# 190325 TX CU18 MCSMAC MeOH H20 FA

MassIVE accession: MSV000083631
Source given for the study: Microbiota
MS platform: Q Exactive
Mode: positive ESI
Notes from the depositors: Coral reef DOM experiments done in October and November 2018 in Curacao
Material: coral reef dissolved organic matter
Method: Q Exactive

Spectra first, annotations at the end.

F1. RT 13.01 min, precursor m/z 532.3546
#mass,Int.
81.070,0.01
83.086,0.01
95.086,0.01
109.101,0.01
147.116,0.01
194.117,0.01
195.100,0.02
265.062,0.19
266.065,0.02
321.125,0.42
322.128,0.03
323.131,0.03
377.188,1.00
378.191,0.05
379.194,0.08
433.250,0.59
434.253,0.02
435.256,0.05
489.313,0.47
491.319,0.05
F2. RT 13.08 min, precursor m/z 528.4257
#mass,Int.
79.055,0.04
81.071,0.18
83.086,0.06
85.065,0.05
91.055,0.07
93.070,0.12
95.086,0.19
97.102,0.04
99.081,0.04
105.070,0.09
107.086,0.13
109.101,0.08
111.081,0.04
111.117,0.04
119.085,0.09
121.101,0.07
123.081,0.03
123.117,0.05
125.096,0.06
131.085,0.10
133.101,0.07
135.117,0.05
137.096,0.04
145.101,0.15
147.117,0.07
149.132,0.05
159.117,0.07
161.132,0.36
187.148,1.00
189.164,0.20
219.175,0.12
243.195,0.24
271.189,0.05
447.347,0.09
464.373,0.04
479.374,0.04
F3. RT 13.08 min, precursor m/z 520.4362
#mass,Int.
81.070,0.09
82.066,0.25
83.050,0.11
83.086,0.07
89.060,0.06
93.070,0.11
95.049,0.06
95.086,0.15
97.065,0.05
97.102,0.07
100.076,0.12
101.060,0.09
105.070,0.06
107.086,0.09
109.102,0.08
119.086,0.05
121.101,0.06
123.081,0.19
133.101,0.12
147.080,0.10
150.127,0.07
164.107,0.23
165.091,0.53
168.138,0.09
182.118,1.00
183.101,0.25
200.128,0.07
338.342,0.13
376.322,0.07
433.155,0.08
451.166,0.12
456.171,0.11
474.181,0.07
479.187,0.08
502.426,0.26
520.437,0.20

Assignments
F1 (532.3546): No annotation.
F2 (528.4257): Tentative composition C30H58NO6+.
Peak assignments: 81.071 = C6H9+; 83.086 = C6H11+; 85.065 = C5H9O+; 91.055 = C7H7+; 93.070 = C7H9+; 95.086 = C7H11+; 97.102 = C7H13+; 105.070 = C8H9+; 107.086 = C8H11+; 109.101 = C8H13+; 119.085 = C9H11+; 121.101 = C9H13+; 123.117 = C9H15+; 125.096 = C8H13O+; 131.085 = C10H11+; 133.101 = C10H13+; 135.117 = C10H15+; 145.101 = C11H13+; 147.117 = C11H15+; 149.132 = C11H17+; 159.117 = C12H15+; 161.132 = C12H17+; 187.148 = C14H19+; 189.164 = C14H21+; 219.175 = C15H23O+; 243.195 = C14H27O3+; 447.347 = C28H47O4+ loss of C2H11NO2
F3 (520.4362): Tentative composition C32H58NO4+.
Peak assignments: 81.070 = C6H9+; 82.066 = C5H8N+; 83.050 = C5H7O+; 83.086 = C6H11+; 93.070 = C7H9+; 95.049 = C6H7O+; 95.086 = C7H11+; 97.065 = C6H9O+; 97.102 = C7H13+; 100.076 = C5H10NO+; 101.060 = C5H9O2+; 105.070 = C8H9+; 107.086 = C8H11+; 109.102 = C8H13+; 119.086 = C9H11+; 121.101 = C9H13+; 123.081 = C8H11O+; 133.101 = C10H13+; 147.080 = C10H11O+; 150.127 = C10H16N+; 164.107 = C10H14NO+; 165.091 = C10H13O2+; 168.138 = C10H18NO+; 182.118 = C10H16NO2+; 183.101 = C10H15O3+; 200.128 = C10H18NO3+; 338.342 = C22H44NO+; 376.322 = C24H42NO2+; 502.426 = C32H56NO3+ loss of H2O; 520.437 = C32H58NO4+ (precursor)
